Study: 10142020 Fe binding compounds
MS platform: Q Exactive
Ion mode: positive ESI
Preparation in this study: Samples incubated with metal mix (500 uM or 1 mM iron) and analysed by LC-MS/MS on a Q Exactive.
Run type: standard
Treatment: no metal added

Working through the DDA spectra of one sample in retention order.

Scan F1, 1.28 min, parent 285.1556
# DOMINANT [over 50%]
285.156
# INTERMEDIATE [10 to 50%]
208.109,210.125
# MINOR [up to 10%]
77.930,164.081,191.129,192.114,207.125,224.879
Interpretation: Ion formula C12H21N4O4+; adduct and structure open. Another ion of the same compound would help confirm this.
Fragment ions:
192.114 C10H14N3O+ (loss of C2H7NO3)
207.125 C10H15N4O+ (loss of C2H6O3)
208.109 C10H14N3O2+ (loss of C2H7NO2)
210.125 C10H16N3O2+ (loss of C2H5NO2)
285.156 precursor

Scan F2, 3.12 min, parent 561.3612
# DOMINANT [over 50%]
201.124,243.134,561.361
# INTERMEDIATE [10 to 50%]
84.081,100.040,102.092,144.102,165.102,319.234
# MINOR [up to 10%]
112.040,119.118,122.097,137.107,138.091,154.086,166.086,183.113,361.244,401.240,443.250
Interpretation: Level 2: deferoxamine | C25H48N6O8 | [M+H]+ | CC(=O)N(O)CCCCCNC(=O)CCC(=O)N(O)CCCCCNC(=O)CCC(=O)N(O)CCCCCN.
Fragment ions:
84.081 C5H10N+
100.040 C4H6NO2+
102.092 C5H12NO+
112.040 C5H6NO2+
119.118 C5H15N2O+ (*N(O)CCCCCN)
138.091 C8H12NO+
144.102 C7H14NO2+ (*CCCCCN(O)C(C)=O)
154.086 C8H12NO2+
165.102 C9H13N2O+
183.113 C9H15N2O2+
201.124 C9H17N2O3+
243.134 C11H19N2O4+ (*C(=O)CCC(=O)NCCCCCN(O)C(C)=O)
319.234 C14H31N4O4+ (*N(O)CCCCCNC(=O)CCC(=O)N(O)CCCCCN)
361.244 C16H33N4O5+
401.240 C18H33N4O6+
443.250 C20H35N4O7+
561.361 precursor

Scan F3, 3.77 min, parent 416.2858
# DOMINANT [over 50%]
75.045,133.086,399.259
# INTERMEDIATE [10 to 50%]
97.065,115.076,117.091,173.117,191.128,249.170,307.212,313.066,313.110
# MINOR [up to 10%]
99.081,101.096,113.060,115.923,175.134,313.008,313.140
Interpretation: Ion C18H42NO9+, likely [M+NH4]+ of C18H38O9; structure open.
Fragment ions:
75.045 C3H7O2+
97.065 C6H9O+
99.081 C6H11O+
101.096 C6H13O+
113.060 C6H9O2+
115.076 C6H11O2+
117.091 C6H13O2+
133.086 C6H13O3+
173.117 C9H17O3+
175.134 C9H19O3+
191.128 C9H19O4+
307.212 C15H31O6+
399.259 C18H39O9+ (loss of NH3)

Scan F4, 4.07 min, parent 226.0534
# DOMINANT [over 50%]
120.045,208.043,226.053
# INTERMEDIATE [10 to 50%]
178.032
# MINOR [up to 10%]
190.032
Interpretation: Ion C10H12NO3S+, likely [M+H]+ of C10H11NO3S; structure open.
Ranked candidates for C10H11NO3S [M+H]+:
0.05 OCC1N=C(c2ccccc2O)SC1O (in silico)
0.04 Oc1ccccc1C1=NC(C(O)O)CS1 (in silico)
0.03 OCC1(O)CSC(c2ccccc2O)=N1 (in silico)
0.88 not listed
Fragment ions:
120.045 C7H6NO+
178.032 C9H8NOS+ (loss of CH4O2)
190.032 C10H8NOS+ (loss of 2 H2O)
208.043 C10H10NO2S+ (loss of H2O)
226.053 precursor

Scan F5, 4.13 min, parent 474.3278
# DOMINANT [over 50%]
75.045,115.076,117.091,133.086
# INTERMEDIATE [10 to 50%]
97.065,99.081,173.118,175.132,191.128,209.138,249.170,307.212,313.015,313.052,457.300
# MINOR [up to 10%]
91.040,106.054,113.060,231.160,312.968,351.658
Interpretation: Ion C21H48NO10+, likely [M+NH4]+ of C21H44O10; structure open.
Fragment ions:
75.045 C3H7O2+
91.040 C3H7O3+
97.065 C6H9O+
99.081 C6H11O+
113.060 C6H9O2+
115.076 C6H11O2+
117.091 C6H13O2+
133.086 C6H13O3+
173.118 C9H17O3+
191.128 C9H19O4+
231.160 C12H23O4+
249.170 C12H25O5+
457.300 C21H45O10+ (loss of NH3)

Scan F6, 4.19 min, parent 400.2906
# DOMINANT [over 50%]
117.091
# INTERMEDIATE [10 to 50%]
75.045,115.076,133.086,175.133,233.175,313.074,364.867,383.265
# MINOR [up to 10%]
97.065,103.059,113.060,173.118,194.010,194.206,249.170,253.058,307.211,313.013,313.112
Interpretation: Ion C18H42NO8+, likely [M+NH4]+ of C18H38O8; structure open.
Ranked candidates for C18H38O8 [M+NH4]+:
0.07 CC(CO)OCC(C)OCC(C)OCC(C)OCC(C)OCC(O)CO (in silico)
0.04 CC(O)COC(C)COC(C)COC(C)COC(C)COCC(O)CO (in silico)
0.89 not listed
Fragment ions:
75.045 C3H7O2+
97.065 C6H9O+
115.076 C6H11O2+
117.091 C6H13O2+
133.086 C6H13O3+
173.118 C9H17O3+
175.133 C9H19O3+
383.265 C18H39O8+ (loss of NH3)

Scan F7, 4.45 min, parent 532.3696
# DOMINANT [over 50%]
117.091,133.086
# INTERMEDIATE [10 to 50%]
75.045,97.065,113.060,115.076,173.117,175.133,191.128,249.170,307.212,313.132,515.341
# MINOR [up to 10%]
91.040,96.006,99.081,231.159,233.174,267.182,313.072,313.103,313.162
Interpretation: Ion C24H54NO11+, likely [M+NH4]+ of C24H50O11; structure open.
Fragment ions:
75.045 C3H7O2+
91.040 C3H7O3+
97.065 C6H9O+
99.081 C6H11O+
113.060 C6H9O2+
115.076 C6H11O2+
117.091 C6H13O2+
133.086 C6H13O3+
173.117 C9H17O3+
175.133 C9H19O3+
191.128 C9H19O4+
231.159 C12H23O4+
233.174 C12H25O4+
249.170 C12H25O5+
267.182 C12H27O6+

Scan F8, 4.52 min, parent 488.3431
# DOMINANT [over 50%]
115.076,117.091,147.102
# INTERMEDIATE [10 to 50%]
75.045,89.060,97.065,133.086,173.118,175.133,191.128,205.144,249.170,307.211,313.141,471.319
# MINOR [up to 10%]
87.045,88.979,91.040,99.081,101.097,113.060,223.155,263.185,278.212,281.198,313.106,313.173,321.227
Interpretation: Ion C22H50NO10+, likely [M+NH4]+ of C22H46O10; structure open.
Fragment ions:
75.045 C3H7O2+
87.045 C4H7O2+
89.060 C4H9O2+
91.040 C3H7O3+
97.065 C6H9O+
99.081 C6H11O+
101.097 C6H13O+
113.060 C6H9O2+
115.076 C6H11O2+
117.091 C6H13O2+
133.086 C6H13O3+
147.102 C7H15O3+
173.118 C9H17O3+
175.133 C9H19O3+
191.128 C9H19O4+
205.144 C10H21O4+
249.170 C12H25O5+
263.185 C13H27O5+
281.198 C13H29O6+
471.319 C22H47O10+ (loss of NH3)

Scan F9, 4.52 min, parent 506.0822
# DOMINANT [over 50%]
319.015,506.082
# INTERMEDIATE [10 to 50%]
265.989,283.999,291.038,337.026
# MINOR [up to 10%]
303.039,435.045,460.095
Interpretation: Unknown.

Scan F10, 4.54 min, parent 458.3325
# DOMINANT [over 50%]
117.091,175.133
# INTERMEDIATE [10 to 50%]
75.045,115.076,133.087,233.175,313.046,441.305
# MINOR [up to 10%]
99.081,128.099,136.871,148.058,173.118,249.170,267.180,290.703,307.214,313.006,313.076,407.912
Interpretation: Ion C21H48NO9+, likely [M+NH4]+ of C21H44O9; structure open.
Ranked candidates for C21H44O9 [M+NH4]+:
0.15 CC(CO)OCC(C)OCC(C)OCC(C)OCC(C)OCC(C)OCC(O)CO
0.06 CC(O)COC(C)COC(C)COC(C)COC(C)COC(C)COCC(O)CO
0.79 not listed
Fragment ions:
75.045 C3H7O2+
99.081 C6H11O+
115.076 C6H11O2+
117.091 C6H13O2+
133.087 C6H13O3+
173.118 C9H17O3+
175.133 C9H19O3+
233.175 C12H25O4+
249.170 C12H25O5+
267.180 C12H27O6+
441.305 C21H45O9+ (loss of NH3)

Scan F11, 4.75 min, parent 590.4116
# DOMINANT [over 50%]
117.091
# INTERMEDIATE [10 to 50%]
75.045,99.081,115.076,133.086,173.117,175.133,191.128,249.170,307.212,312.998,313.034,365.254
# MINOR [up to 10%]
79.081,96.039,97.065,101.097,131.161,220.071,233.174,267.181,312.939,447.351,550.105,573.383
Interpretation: Ion C27H60NO12+, likely [M+NH4]+ of C27H56O12; structure open. Likely class: Glycerolipids.
Fragment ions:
75.045 C3H7O2+
97.065 C6H9O+
99.081 C6H11O+
101.097 C6H13O+
115.076 C6H11O2+
117.091 C6H13O2+
133.086 C6H13O3+
173.117 C9H17O3+
175.133 C9H19O3+
191.128 C9H19O4+
249.170 C12H25O5+
267.181 C12H27O6+
307.212 C15H31O6+

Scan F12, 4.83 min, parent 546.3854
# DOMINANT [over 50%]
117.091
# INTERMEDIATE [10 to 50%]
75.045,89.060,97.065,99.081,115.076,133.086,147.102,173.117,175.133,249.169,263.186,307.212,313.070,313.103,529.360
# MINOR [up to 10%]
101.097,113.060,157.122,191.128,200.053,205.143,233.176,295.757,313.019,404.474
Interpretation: Ion C25H56NO11+, likely [M+NH4]+ of C25H52O11; structure open.
Fragment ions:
75.045 C3H7O2+
89.060 C4H9O2+
97.065 C6H9O+
99.081 C6H11O+
101.097 C6H13O+
113.060 C6H9O2+
115.076 C6H11O2+
117.091 C6H13O2+
133.086 C6H13O3+
147.102 C7H15O3+
157.122 C9H17O2+
173.117 C9H17O3+
175.133 C9H19O3+
191.128 C9H19O4+
205.143 C10H21O4+
233.176 C12H25O4+
249.169 C12H25O5+
263.186 C13H27O5+
529.360 C25H53O11+ (loss of NH3)

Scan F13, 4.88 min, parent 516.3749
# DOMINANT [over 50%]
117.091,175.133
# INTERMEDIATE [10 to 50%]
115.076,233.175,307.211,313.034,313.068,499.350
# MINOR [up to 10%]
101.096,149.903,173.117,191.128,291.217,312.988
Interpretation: Ion C24H54NO10+, likely [M+NH4]+ of C24H50O10; structure open.
Fragment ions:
101.096 C6H13O+
115.076 C6H11O2+
117.091 C6H13O2+
173.117 C9H17O3+
175.133 C9H19O3+
191.128 C9H19O4+
233.175 C12H25O4+
499.350 C24H51O10+ (loss of NH3)

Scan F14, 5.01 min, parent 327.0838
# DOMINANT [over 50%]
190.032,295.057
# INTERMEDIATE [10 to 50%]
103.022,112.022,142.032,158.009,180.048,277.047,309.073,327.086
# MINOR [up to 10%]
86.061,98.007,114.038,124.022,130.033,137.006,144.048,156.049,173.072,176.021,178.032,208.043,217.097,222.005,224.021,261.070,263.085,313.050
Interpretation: Ion C14H19N2O3S2+, likely [M+H]+ of C14H18N2O3S2; structure open.
Ranked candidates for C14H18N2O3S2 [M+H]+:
0.20 COC(O)C1CSC(C2CSC(c3ccccc3O)=N2)N1 (in silico)
0.80 not listed
Fragment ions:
86.061 C4H8NO+
103.022 C4H7OS+
112.022 C5H6NS+
114.038 C5H8NS+
130.033 C5H8NOS+
137.006 C7H5OS+
142.032 C6H8NOS+
158.009 C6H8NS2+
173.072 C10H9N2O+
176.021 C6H10NOS2+
178.032 C9H8NOS+
180.048 C9H10NOS+
190.032 C10H8NOS+
208.043 C10H10NO2S+
224.021 C10H10NOS2+
263.085 C13H15N2O2S+ (loss of CH4OS)
277.047 C13H13N2OS2+ (loss of CH6O2)
295.057 C13H15N2O2S2+ (loss of CH4O)
309.073 C14H17N2O2S2+ (loss of H2O)
327.086 precursor

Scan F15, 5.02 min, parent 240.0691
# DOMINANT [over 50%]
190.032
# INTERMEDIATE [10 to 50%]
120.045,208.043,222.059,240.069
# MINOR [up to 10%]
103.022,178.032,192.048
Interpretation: Ion C11H14NO3S+, likely [M+H]+ of C11H13NO3S; structure open.
Ranked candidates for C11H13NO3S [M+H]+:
0.09 COC(O)C1CSC(c2ccccc2O)=N1 (in silico)
0.04 COCC1(O)CSC(c2ccccc2O)=N1 (in silico)
0.03 COC1(CO)CSC(c2ccccc2O)=N1 (in silico)
0.03 COC1SC(c2ccccc2O)=NC1CO (in silico)
0.81 not listed
Fragment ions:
103.022 C4H7OS+
120.045 C7H6NO+
178.032 C9H8NOS+ (loss of C2H6O2)
190.032 C10H8NOS+ (loss of CH6O2)
208.043 C10H10NO2S+ (loss of CH4O)
222.059 C11H12NO2S+ (loss of H2O)
240.069 precursor

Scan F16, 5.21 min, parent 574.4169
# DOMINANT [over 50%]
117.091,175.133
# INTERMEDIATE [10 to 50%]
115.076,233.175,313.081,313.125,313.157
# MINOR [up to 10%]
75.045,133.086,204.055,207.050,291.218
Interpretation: Ion C27H60NO11+, likely [M+NH4]+ of C27H56O11; structure open. Likely class: Organooxygen compounds.
Ranked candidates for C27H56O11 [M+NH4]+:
0.07 CC(O)COC(C)COC(C)COC(C)COC(C)COC(C)COC(C)COC(C)COC(CO)CO (in silico)
0.07 CC(CO)OCC(C)OCC(C)OCC(C)OCC(C)OCC(C)OCC(C)OCCOCCOCCO (in silico)
0.86 not listed
Fragment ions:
75.045 C3H7O2+
115.076 C6H11O2+
117.091 C6H13O2+
133.086 C6H13O3+
175.133 C9H19O3+
207.050 C7H11O7+
233.175 C12H25O4+
291.218 C15H31O5+

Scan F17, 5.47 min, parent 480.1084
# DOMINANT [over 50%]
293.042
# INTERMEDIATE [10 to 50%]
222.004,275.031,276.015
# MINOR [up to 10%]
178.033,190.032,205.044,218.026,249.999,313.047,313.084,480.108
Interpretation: Ion C21H26N3O4S3+, likely [M+H]+ of C21H25N3O4S3; structure open. Likely class: Carboxylic acids and derivatives.
Fragment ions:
190.032 C10H8NOS+
205.044 C10H9N2OS+
222.004 C10H8NOS2+
275.031 C13H11N2OS2+
293.042 C13H13N2O2S2+
480.108 precursor

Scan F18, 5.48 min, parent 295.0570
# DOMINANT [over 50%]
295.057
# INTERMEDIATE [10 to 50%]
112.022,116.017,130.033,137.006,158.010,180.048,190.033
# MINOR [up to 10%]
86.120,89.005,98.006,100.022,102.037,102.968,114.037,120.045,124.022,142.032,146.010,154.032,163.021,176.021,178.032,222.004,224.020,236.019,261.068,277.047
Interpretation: Ion C13H15N2O2S2+, likely [M+H]+ of C13H14N2O2S2; structure open.
Fragment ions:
98.006 C4H4NS+
100.022 C4H6NS+
102.968 C3H3S2+
112.022 C5H6NS+
114.037 C5H8NS+
116.017 C4H6NOS+
120.045 C7H6NO+
124.022 C6H6NS+
130.033 C5H8NOS+
137.006 C7H5OS+
142.032 C6H8NOS+
146.010 C5H8NS2+
154.032 C7H8NOS+
158.010 C6H8NS2+
163.021 C9H7OS+
176.021 C6H10NOS2+
178.032 C9H8NOS+
180.048 C9H10NOS+
190.033 C10H8NOS+
222.004 C10H8NOS2+ (loss of C3H7NO)
224.020 C10H10NOS2+ (loss of C3H5NO)
277.047 C13H13N2OS2+ (loss of H2O)
295.057 precursor
